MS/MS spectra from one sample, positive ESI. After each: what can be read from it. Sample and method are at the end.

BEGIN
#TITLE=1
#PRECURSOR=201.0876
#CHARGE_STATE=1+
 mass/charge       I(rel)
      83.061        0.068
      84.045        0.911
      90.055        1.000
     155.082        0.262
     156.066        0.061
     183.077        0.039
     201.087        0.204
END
Composition C8H13N2O4+; not identified further. Observed at 8.9 min. Collision energy 30.
Peaks: 83.061 C4H7N2+ (loss of C4H6O4) | 84.045 C4H6NO+ (loss of C4H7NO3) | 90.055 C3H8NO2+ (loss of C5H5NO2) | 155.082 C7H11N2O2+ (loss of CH2O2) | 156.066 C7H10NO3+ (loss of CH3NO) | 201.087 C8H13N2O4+ (precursor)

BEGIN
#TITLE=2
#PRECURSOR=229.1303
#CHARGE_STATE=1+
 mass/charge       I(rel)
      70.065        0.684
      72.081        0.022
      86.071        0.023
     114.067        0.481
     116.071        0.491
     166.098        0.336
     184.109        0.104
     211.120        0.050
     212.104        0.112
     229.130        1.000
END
C9H16N4O3, seen as [M+H]+. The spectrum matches N(delta)-(5-Methyl-4-oxo-2-imidazolin-2-yl)ornithine, CC1N=C(NCCCC(N)C(=O)O)NC1=O (MSI level 2). Ambiguous: Cc1[nH]c(NCCCC(N)C(=O)O)nc1O fits too. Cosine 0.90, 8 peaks. Observed at 8.9 min. Collision energy 30.
Peaks: 70.065 C4H8N+ (loss of C5H9N3O3) | 86.071 C3H8N3+ (loss of C6H9NO3) | 114.067 C4H8N3O+ (loss of C5H9NO2) | 116.071 C5H10NO2+ (loss of C4H7N3O) | 166.098 C8H12N3O+ (loss of CH5NO2) | 184.109 C8H14N3O2+ (loss of CH3NO) | 211.120 C9H15N4O2+ (loss of H2O) | 212.104 C9H14N3O3+ (loss of NH3) | 229.130 C9H17N4O3+ (precursor)

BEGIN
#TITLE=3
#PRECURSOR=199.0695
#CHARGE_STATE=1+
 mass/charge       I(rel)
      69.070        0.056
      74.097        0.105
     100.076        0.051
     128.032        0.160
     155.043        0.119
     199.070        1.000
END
Likely formula C6H12N2O4 ([M+Na]+, ion C6H12N2NaO4+). Observed at 9.0 min. Collision energy 30.
Peaks: 69.070 C5H9+ (loss of CH3N2NaO4) | 74.097 C4H12N+ (loss of C2NNaO4) | 100.076 C5H10NO+ (loss of CH2NNaO3) | 128.032 C3H7NNaO3+ (loss of C3H5NO) | 155.043 C4H8N2NaO3+ (loss of C2H4O) | 199.070 C6H12N2NaO4+ (precursor)

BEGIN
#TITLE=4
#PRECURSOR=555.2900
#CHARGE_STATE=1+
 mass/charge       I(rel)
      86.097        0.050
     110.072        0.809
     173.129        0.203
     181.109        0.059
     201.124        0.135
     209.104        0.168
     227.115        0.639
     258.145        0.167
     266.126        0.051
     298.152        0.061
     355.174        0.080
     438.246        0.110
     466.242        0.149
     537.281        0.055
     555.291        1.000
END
Likely formula C23H38N8O8 ([M+H]+, ion C23H39N8O8+). Observed at 9.0 min. Collision energy 30.
Peaks: 86.097 C5H12N+ | 110.072 C5H8N3+ | 173.129 C8H17N2O2+ | 181.109 C8H13N4O+ | 201.124 C9H17N2O3+ | 209.104 C9H13N4O2+ | 227.115 C9H15N4O3+ | 258.145 C11H20N3O4+ | 266.126 C11H16N5O3+ | 298.152 C12H20N5O4+ | 355.174 C14H23N6O5+ | 438.246 C19H32N7O5+ (loss of C4H7NO3) | 466.242 C20H32N7O6+ (loss of C3H7NO2) | 537.281 C23H37N8O7+ (loss of H2O) | 555.291 C23H39N8O8+ (precursor)

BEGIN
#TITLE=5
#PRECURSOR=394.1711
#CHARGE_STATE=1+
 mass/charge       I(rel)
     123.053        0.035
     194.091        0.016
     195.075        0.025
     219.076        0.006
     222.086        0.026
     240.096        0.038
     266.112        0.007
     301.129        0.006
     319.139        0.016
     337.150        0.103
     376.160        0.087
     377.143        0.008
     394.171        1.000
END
Likely formula C15H25N5O6 ([M+Na]+, ion C15H25N5NaO6+). Observed at 9.0 min. Collision energy 30.
Peaks: 123.053 C4H8N2NaO+ | 194.091 C7H13N3NaO2+ | 195.075 C7H12N2NaO3+ (loss of C8H13N3O3) | 219.076 C11H11N2O3+ (loss of C4H14N3NaO3) | 222.086 C8H13N3NaO3+ (loss of C7H12N2O3) | 240.096 C8H15N3NaO4+ (loss of C7H10N2O2) | 266.112 C10H17N3NaO4+ (loss of C5H8N2O2) | 301.129 C13H18N4NaO3+ (loss of C2H7NO3) | 319.139 C13H20N4NaO4+ (loss of C2H5NO2) | 337.150 C13H22N4NaO5+ (loss of C2H3NO) | 376.160 C15H23N5NaO5+ (loss of H2O) | 377.143 C15H22N4NaO6+ (loss of NH3) | 394.171 C15H25N5NaO6+ (precursor)
Candidates for C15H25N5O6 [M+Na]+, with the chance of each: CC(NC(=O)C(N)CCC(N)=O)C(=O)N1CCCC1C(=O)NCC(=O)O (in silico): 23% | other: 77%

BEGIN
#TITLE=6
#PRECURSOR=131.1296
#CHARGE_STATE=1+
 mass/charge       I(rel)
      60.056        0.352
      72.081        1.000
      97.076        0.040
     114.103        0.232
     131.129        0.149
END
[M+H]+ of C5H14N4: Agmatine, N=C(N)NCCCCN. Observed at 9.1 min. Collision energy 30.
Peaks: 72.081 C4H10N+ (loss of CH5N3) | 114.103 C5H12N3+ (loss of NH3) | 131.129 C5H15N4+ (precursor)
Candidates for C5H14N4 [M+H]+, with the chance of each: Agmatine, N=C(N)NCCCCN: 95% | other: 5%

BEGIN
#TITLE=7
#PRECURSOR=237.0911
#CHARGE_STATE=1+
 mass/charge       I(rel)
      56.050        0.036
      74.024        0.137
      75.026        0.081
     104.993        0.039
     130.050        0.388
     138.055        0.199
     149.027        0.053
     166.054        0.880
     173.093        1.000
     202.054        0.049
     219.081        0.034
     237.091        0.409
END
Likely formula C8H16N2O4S ([M+H]+, ion C8H17N2O4S+). Observed at 9.1 min. Collision energy 30.
Peaks: 74.024 C2H4NO2+ (loss of C6H13NO2S) | 75.026 C3H7S+ (loss of C5H10N2O4) | 130.050 C5H8NO3+ (loss of C3H9NOS) | 138.055 C7H8NO2+ (loss of CH9NO2S) | 149.027 C5H9O3S+ (loss of C3H8N2O) | 166.054 C5H12NO3S+ (loss of C3H5NO) | 173.093 C7H13N2O3+ (loss of CH4OS) | 202.054 C8H12NO3S+ (loss of H2O + NH3) | 237.091 C8H17N2O4S+ (precursor)
Candidates for C8H16N2O4S [M+H]+, with the chance of each: 2-(2-aminopropanoylamino)-4-methylsulfinylbutanoic acid, CC(N)C(=O)NC(CCS(C)=O)C(=O)O: 28% | other: 72%

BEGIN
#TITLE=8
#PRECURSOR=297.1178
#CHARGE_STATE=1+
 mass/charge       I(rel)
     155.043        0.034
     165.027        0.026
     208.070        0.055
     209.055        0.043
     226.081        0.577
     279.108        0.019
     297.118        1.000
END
Likely formula C10H18N4O5 ([M+Na]+, ion C10H18N4NaO5+). Observed at 9.1 min. Collision energy 30.
Peaks: 155.043 C4H8N2NaO3+ (loss of C6H10N2O2) | 165.027 C5H6N2NaO3+ (loss of C5H12N2O2) | 208.070 C7H11N3NaO3+ (loss of C3H7NO2) | 209.055 C7H10N2NaO4+ (loss of C3H8N2O) | 226.081 C7H13N3NaO4+ (loss of C3H5NO) | 297.118 C10H18N4NaO5+ (precursor)
Candidates for C10H18N4O5 [M+Na]+, with the chance of each: Ala-Asn-Ala, CC(N)C(=O)NC(CC(N)=O)C(=O)NC(C)C(=O)O: 22% | other: 78%

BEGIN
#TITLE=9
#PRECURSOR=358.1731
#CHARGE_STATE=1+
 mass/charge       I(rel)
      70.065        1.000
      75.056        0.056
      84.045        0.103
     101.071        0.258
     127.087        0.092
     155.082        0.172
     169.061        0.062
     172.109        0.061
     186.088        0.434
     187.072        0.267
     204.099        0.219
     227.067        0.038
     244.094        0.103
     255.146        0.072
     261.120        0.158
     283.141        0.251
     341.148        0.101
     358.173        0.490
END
Likely formula C14H23N5O6 ([M+H]+, ion C14H24N5O6+). Observed at 9.1 min. Collision energy 30.
Peaks: 70.065 C4H8N+ | 75.056 C2H7N2O+ | 84.045 C4H6NO+ | 101.071 C4H9N2O+ | 127.087 C6H11N2O+ | 155.082 C7H11N2O2+ | 169.061 C7H9N2O3+ (loss of C7H15N3O3) | 172.109 C7H14N3O2+ (loss of C7H10N2O4) | 186.088 C7H12N3O3+ (loss of C7H12N2O3) | 187.072 C7H11N2O4+ (loss of C7H13N3O2) | 204.099 C7H14N3O4+ (loss of C7H10N2O2) | 244.094 C9H14N3O5+ (loss of C5H10N2O) | 255.146 C11H19N4O3+ (loss of C3H5NO3) | 261.120 C9H17N4O5+ (loss of C5H7NO) | 283.141 C12H19N4O4+ (loss of C2H5NO2) | 358.173 C14H24N5O6+ (precursor)
Candidates for C14H23N5O6 [M+H]+, with the chance of each: NC(=O)CCC(NC(=O)CNC(=O)C1CCCN1)C(=O)NCC(=O)O (in silico): 21% | other: 79%

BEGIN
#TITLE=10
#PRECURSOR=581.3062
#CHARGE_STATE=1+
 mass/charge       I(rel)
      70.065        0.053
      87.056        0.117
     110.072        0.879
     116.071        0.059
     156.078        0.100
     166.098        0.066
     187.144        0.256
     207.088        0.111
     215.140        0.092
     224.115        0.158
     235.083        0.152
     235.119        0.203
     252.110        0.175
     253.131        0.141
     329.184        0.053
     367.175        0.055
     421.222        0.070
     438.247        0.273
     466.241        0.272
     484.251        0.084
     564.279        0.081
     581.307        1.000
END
Likely formula C25H40N8O8 ([M+H]+, ion C25H41N8O8+). Observed at 9.1 min. Collision energy 30.
Peaks: 70.065 C4H8N+ | 87.056 C3H7N2O+ | 110.072 C5H8N3+ | 116.071 C5H10NO2+ | 156.078 C6H10N3O2+ | 166.098 C8H12N3O+ | 187.144 C9H19N2O2+ | 207.088 C9H11N4O2+ | 215.140 C10H19N2O3+ | 224.115 C9H14N5O2+ | 235.083 C10H11N4O3+ | 235.119 C11H15N4O2+ | 252.110 C10H14N5O3+ | 253.131 C11H17N4O3+ | 329.184 C15H21N8O+ | 438.247 C19H32N7O5+ (loss of C6H9NO3) | 466.241 C20H32N7O6+ (loss of C5H9NO2) | 564.279 C25H38N7O8+ (loss of NH3) | 581.307 C25H41N8O8+ (precursor)
Candidates for C25H40N8O8 [M+H]+, with the chance of each: CC(C)CC(NC(=O)C(N)C(C)O)C(=O)NC(CC(N)=O)C(=O)NC(Cc1cnc[nH]1)C(=O)N1CCCC1C(=O)O (in silico): 6% | CCC(C)C(NC(=O)C(N)C(C)O)C(=O)NC(CC(N)=O)C(=O)NC(Cc1cnc[nH]1)C(=O)N1CCCC1C(=O)O (in silico): 4% | other: 90%

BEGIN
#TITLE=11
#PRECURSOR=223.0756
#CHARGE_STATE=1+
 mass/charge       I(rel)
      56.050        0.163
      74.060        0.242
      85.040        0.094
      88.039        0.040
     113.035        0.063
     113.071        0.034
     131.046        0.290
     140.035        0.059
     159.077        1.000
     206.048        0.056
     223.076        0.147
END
Likely formula C7H14N2O4S ([M+H]+, ion C7H15N2O4S+). Observed at 9.1 min. Collision energy 30.
Peaks: 56.050 C3H6N+ (loss of C4H9NO4S) | 74.060 C3H8NO+ (loss of C4H7NO3S) | 85.040 C3H5N2O+ (loss of C4H10O3S) | 88.039 C3H6NO2+ (loss of C4H9NO2S) | 113.035 C4H5N2O2+ (loss of C3H10O2S) | 131.046 C4H7N2O3+ (loss of C3H8OS) | 140.035 C6H6NO3+ (loss of CH9NOS) | 159.077 C6H11N2O3+ (loss of CH4OS) | 206.048 C7H12NO4S+ (loss of NH3) | 223.076 C7H15N2O4S+ (precursor)
Candidates for C7H14N2O4S [M+H]+, with the chance of each: 2-[[(2S)-2-amino-4-methylsulfinylbutanoyl]amino]acetic acid, CS(=O)CCC(N)C(=O)NCC(=O)O (in silico): 17% | other: 83%

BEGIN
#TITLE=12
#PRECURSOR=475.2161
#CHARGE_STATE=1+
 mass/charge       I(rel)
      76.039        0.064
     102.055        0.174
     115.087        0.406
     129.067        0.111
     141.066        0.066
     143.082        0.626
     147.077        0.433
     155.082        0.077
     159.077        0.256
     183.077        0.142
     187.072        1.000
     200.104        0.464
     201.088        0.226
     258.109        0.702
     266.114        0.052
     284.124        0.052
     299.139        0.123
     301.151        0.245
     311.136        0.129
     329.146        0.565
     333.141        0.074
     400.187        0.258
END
Likely formula C18H30N6O9 ([M+H]+, ion C18H31N6O9+). Observed at 9.2 min. Collision energy 30.
Peaks: 76.039 C2H6NO2+ | 102.055 C4H8NO2+ | 115.087 C5H11N2O+ | 129.067 C5H9N2O2+ | 141.066 C6H9N2O2+ | 143.082 C6H11N2O2+ | 147.077 C5H11N2O3+ | 155.082 C7H11N2O2+ | 159.077 C6H11N2O3+ | 183.077 C8H11N2O3+ | 187.072 C7H11N2O4+ | 200.104 C8H14N3O3+ | 258.109 C10H16N3O5+ | 266.114 C12H16N3O4+ | 284.124 C12H18N3O5+ (loss of C6H13N3O4) | 311.136 C13H19N4O5+ (loss of C5H12N2O4) | 329.146 C13H21N4O6+ (loss of C5H10N2O3) | 333.141 C12H21N4O7+ (loss of C6H10N2O2)

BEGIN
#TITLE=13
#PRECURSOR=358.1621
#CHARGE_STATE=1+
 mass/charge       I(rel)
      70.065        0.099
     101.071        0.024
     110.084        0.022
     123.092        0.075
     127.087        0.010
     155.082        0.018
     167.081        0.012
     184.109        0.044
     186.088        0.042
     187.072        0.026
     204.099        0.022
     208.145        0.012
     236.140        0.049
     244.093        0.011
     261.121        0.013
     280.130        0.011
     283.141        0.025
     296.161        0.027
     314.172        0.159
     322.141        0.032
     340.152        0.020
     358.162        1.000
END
Composition C15H24N3O7+; not identified further. Observed at 9.2 min. Collision energy 30.
Peaks: 70.065 C4H8N+ | 101.071 C4H9N2O+ | 123.092 C7H11N2+ | 127.087 C6H11N2O+ | 155.082 C7H11N2O2+ | 167.081 C8H11N2O2+ (loss of C7H13NO5) | 184.109 C8H14N3O2+ (loss of C7H10O5) | 186.088 C7H12N3O3+ (loss of C8H12O4) | 187.072 C7H11N2O4+ (loss of C8H13NO3) | 204.099 C7H14N3O4+ (loss of C8H10O3) | 208.145 C11H18N3O+ (loss of C4H6O6) | 236.140 C12H18N3O2+ (loss of C3H6O5) | 244.093 C9H14N3O5+ (loss of C6H10O2) | 280.130 C13H18N3O4+ (loss of C2H6O3) | 296.161 C14H22N3O4+ (loss of CH2O3) | 314.172 C14H24N3O5+ (loss of CO2) | 322.141 C15H20N3O5+ (loss of 2 H2O) | 340.152 C15H22N3O6+ (loss of H2O) | 358.162 C15H24N3O7+ (precursor)

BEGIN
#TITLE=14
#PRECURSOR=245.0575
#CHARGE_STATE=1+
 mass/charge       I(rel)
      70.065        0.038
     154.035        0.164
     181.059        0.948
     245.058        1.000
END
Likely formula C7H14N2O4S ([M+Na]+, ion C7H14N2NaO4S+). This ion alone may not settle the call. Observed at 9.2 min. Collision energy 30.
Peaks: 70.065 C4H8N+ (loss of C3H6NNaO4S) | 181.059 C6H10N2NaO3+ (loss of CH4OS) | 245.058 C7H14N2NaO4S+ (precursor)

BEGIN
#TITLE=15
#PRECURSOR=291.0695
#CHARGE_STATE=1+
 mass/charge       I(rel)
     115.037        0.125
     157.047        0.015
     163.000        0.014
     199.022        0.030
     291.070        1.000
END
Likely formula C9H16O9 ([M+Na]+, ion C9H16NaO9+). Observed at 9.2 min. Collision energy 30.
Peaks: 115.037 C3H8NaO3+ (loss of C6H8O6) | 157.047 C5H10NaO4+ (loss of C4H6O5) | 199.022 C6H8NaO6+ (loss of C3H8O3) | 291.070 C9H16NaO9+ (precursor)
Candidates for C9H16O9 [M+Na]+, with the chance of each: O=C(O)C1OC(OCC(O)CO)C(O)C(O)C1O (in silico): 9% | O=C(O)C1OC(OC(CO)CO)C(O)C(O)C1O (in silico): 8% | other: 83%

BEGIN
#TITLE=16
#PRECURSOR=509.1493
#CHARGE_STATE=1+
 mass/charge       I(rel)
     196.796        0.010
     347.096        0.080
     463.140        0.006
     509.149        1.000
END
Composition C18H30NaO15+; not identified further. Observed at 9.2 min. Collision energy 30.
Peaks: 347.096 C12H20NaO10+ (loss of C6H10O5) | 509.149 C18H30NaO15+ (precursor)

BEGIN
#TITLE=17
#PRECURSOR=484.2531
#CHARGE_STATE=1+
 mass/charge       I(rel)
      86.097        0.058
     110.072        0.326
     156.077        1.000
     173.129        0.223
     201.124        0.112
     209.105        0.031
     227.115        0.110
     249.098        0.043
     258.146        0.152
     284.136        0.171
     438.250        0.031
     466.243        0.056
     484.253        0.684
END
Likely formula C20H33N7O7 ([M+H]+, ion C20H34N7O7+). Observed at 9.2 min. Collision energy 30.
Peaks: 86.097 C5H12N+ | 110.072 C5H8N3+ | 156.077 C6H10N3O2+ | 173.129 C8H17N2O2+ | 201.124 C9H17N2O3+ | 227.115 C9H15N4O3+ | 258.146 C11H20N3O4+ | 284.136 C11H18N5O4+ | 466.243 C20H32N7O6+ (loss of H2O) | 484.253 C20H34N7O7+ (precursor)

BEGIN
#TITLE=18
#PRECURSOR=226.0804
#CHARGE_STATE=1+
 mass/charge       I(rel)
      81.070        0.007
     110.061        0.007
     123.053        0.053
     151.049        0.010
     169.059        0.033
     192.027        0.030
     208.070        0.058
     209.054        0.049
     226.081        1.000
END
Likely formula C7H13N3O4 ([M+Na]+, ion C7H13N3NaO4+). Class: Carboxylic acids and derivatives. Observed at 9.2 min. Collision energy 30.
Peaks: 81.070 C6H9+ (loss of CH4N3NaO4) | 110.061 C6H8NO+ (loss of CH5N2NaO3) | 123.053 C4H8N2NaO+ (loss of C3H5NO3) | 151.049 C5H8N2NaO2+ (loss of C2H5NO2) | 169.059 C5H10N2NaO3+ (loss of C2H3NO) | 208.070 C7H11N3NaO3+ (loss of H2O) | 209.054 C7H10N2NaO4+ (loss of NH3) | 226.081 C7H13N3NaO4+ (precursor)
Candidates for C7H13N3O4 [M+Na]+, with the chance of each: Glycyl-L-glutamine, NCC(=O)NC(CCC(N)=O)C(=O)O: 23% | NC(=O)CCC(N)C(=O)NCC(=O)O: 19% | other: 58%

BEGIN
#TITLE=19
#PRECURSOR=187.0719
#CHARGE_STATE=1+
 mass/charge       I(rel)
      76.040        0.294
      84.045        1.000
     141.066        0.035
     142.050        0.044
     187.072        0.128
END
Composition C7H11N2O4+; not identified further. Observed at 9.2 min. Collision energy 30.
Peaks: 76.040 C2H6NO2+ (loss of C5H5NO2) | 84.045 C4H6NO+ (loss of C3H5NO3) | 142.050 C6H8NO3+ (loss of CH3NO) | 187.072 C7H11N2O4+ (precursor)

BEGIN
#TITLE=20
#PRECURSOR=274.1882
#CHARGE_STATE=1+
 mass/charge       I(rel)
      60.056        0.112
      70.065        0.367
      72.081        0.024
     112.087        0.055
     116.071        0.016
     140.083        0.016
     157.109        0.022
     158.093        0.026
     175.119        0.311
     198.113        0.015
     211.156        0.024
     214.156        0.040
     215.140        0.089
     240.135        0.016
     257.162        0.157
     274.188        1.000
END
Likely formula C11H23N5O3 ([M+H]+, ion C11H24N5O3+). Observed at 9.3 min. Collision energy 30.
Peaks: 70.065 C4H8N+ | 72.081 C4H10N+ | 112.087 C5H10N3+ (loss of C6H14N2O3) | 116.071 C5H10NO2+ (loss of C6H14N4O) | 140.083 C6H10N3O+ (loss of C5H14N2O2) | 157.109 C6H13N4O+ (loss of C5H11NO2) | 158.093 C6H12N3O2+ (loss of C5H12N2O) | 175.119 C6H15N4O2+ (loss of C5H9NO) | 211.156 C10H19N4O+ (loss of CH5NO2) | 214.156 C10H20N3O2+ (loss of CH4N2O) | 215.140 C10H19N2O3+ (loss of CH5N3) | 257.162 C11H21N4O3+ (loss of NH3) | 274.188 C11H24N5O3+ (precursor)
Candidates for C11H23N5O3 [M+H]+, with the chance of each: Arg-Val, CC(C)C(NC(=O)C(N)CCCNC(=N)N)C(=O)O: 20% | other: 80%

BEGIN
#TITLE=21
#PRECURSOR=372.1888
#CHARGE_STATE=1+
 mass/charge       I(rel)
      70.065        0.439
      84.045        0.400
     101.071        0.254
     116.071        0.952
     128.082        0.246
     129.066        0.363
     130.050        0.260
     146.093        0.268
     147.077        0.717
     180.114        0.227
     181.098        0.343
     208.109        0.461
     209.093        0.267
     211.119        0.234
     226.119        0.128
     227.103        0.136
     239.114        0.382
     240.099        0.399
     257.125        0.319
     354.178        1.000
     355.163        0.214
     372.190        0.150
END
Likely formula C15H25N5O6 ([M+H]+, ion C15H26N5O6+). Observed at 9.3 min. Collision energy 30.
Peaks: 70.065 C4H8N+ | 84.045 C4H6NO+ | 101.071 C4H9N2O+ | 116.071 C5H10NO2+ | 128.082 C5H10N3O+ | 129.066 C5H9N2O2+ | 130.050 C5H8NO3+ | 146.093 C5H12N3O2+ | 147.077 C5H11N2O3+ | 180.114 C9H14N3O+ (loss of C6H12N2O5) | 181.098 C9H13N2O2+ (loss of C6H13N3O4) | 208.109 C10H14N3O2+ (loss of C5H12N2O4) | 209.093 C10H13N2O3+ (loss of C5H13N3O3) | 211.119 C9H15N4O2+ (loss of C6H11NO4) | 226.119 C10H16N3O3+ (loss of C5H10N2O3) | 227.103 C10H15N2O4+ (loss of C5H11N3O2) | 239.114 C10H15N4O3+ (loss of C5H11NO3) | 240.099 C10H14N3O4+ (loss of C5H12N2O2) | 257.125 C10H17N4O4+ (loss of C5H9NO2) | 354.178 C15H24N5O5+ (loss of H2O) | 355.163 C15H23N4O6+ (loss of NH3) | 372.190 C15H26N5O6+ (precursor)
Candidates for C15H25N5O6 [M+H]+, with the chance of each: Gln-Gln-Pro, NC(=O)CCC(N)C(=O)NC(CCC(N)=O)C(=O)N1CCCC1C(=O)O: 14% | Gln-Pro-Gln, NC(=O)CCC(N)C(=O)N1CCCC1C(=O)NC(CCC(N)=O)C(=O)O: 4% | other: 82%

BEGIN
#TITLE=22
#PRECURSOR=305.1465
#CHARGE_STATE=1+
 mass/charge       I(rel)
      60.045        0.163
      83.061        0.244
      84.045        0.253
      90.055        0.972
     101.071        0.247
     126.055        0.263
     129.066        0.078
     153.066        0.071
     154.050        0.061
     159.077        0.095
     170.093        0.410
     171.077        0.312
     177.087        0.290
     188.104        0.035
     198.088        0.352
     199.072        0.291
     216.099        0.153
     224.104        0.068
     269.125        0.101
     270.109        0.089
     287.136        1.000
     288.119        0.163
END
Likely formula C11H20N4O6 ([M+H]+, ion C11H21N4O6+). Observed at 9.3 min. Collision energy 30.
Peaks: 60.045 C2H6NO+ | 83.061 C4H7N2+ | 84.045 C4H6NO+ | 90.055 C3H8NO2+ | 101.071 C4H9N2O+ | 126.055 C6H8NO2+ (loss of C5H13N3O4) | 129.066 C5H9N2O2+ (loss of C6H12N2O4) | 153.066 C7H9N2O2+ (loss of C4H12N2O4) | 154.050 C7H8NO3+ (loss of C4H13N3O3) | 159.077 C6H11N2O3+ (loss of C5H10N2O3) | 170.093 C7H12N3O2+ (loss of C4H9NO4) | 171.077 C7H11N2O3+ (loss of C4H10N2O3) | 177.087 C6H13N2O4+ (loss of C5H8N2O2) | 198.088 C8H12N3O3+ (loss of C3H9NO3) | 199.072 C8H11N2O4+ (loss of C3H10N2O2) | 216.099 C8H14N3O4+ (loss of C3H7NO2) | 224.104 C10H14N3O3+ (loss of CH7NO3) | 269.125 C11H17N4O4+ (loss of 2 H2O) | 270.109 C11H16N3O5+ (loss of H2O + NH3) | 287.136 C11H19N4O5+ (loss of H2O) | 288.119 C11H18N3O6+ (loss of NH3)
Candidates for C11H20N4O6 [M+H]+, with the chance of each: Gln-Ser-Ala, CC(NC(=O)C(CO)NC(=O)C(N)CCC(N)=O)C(=O)O: 44% | other: 56%

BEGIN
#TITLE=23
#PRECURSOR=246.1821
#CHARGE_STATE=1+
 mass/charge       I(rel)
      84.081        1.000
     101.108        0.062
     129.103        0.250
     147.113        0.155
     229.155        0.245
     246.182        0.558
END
Likely formula C11H23N3O3 ([M+H]+, ion C11H24N3O3+). Observed at 9.3 min. Collision energy 30.
Peaks: 84.081 C5H10N+ (loss of C6H14N2O3) | 101.108 C5H13N2+ (loss of C6H11NO3) | 129.103 C6H13N2O+ (loss of C5H11NO2) | 147.113 C6H15N2O2+ (loss of C5H9NO) | 229.155 C11H21N2O3+ (loss of NH3) | 246.182 C11H24N3O3+ (precursor)
Candidates for C11H23N3O3 [M+H]+, with the chance of each: Lysylvaline, CC(C)C(NC(=O)C(N)CCCCN)C(=O)O: 30% | Valyllysine, CC(C)C(N)C(=O)NC(CCCCN)C(=O)O: 5% | other: 65%

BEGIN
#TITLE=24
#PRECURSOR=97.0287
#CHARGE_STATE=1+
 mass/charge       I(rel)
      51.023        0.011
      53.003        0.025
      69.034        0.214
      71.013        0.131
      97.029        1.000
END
Composition C5H5O2+; not identified further. Observed at 9.3 min. Collision energy 30.
Peaks: 51.023 C4H3+ (loss of CH2O2) | 53.003 C3HO+ (loss of C2H4O) | 69.034 C4H5O+ (loss of CO) | 71.013 C3H3O2+ (loss of C2H2) | 97.029 C5H5O2+ (precursor)

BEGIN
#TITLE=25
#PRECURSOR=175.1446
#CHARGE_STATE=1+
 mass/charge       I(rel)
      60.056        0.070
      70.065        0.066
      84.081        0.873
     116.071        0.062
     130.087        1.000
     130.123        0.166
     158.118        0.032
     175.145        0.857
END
Likely formula C8H18N2O2 ([M+H]+, ion C8H19N2O2+). Observed at 9.3 min. Collision energy 30.
Peaks: 70.065 C4H8N+ (loss of C4H11NO2) | 84.081 C5H10N+ (loss of C3H9NO2) | 116.071 C5H10NO2+ (loss of C3H9N) | 130.087 C6H12NO2+ (loss of C2H7N) | 130.123 C7H16NO+ (loss of CH3NO) | 175.145 C8H19N2O2+ (precursor)
Candidates for C8H18N2O2 [M+H]+, with the chance of each: N6,N6-Dimethyllysine, CN(C)CCCCC(N)C(=O)O: 38% | 2-amino-6-(ethylamino)hexanoic acid, CCNCCCCC(N)C(=O)O: 5% | other: 57%

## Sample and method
Sample origin: Homo sapiens
Acquired on: Thermo Q Exactive Plus Orbitrap
Material: jejunum lumen supernatant
Method: HILIC, positive mode
Time: time point 14
Sample: factor: Time point 14
Study: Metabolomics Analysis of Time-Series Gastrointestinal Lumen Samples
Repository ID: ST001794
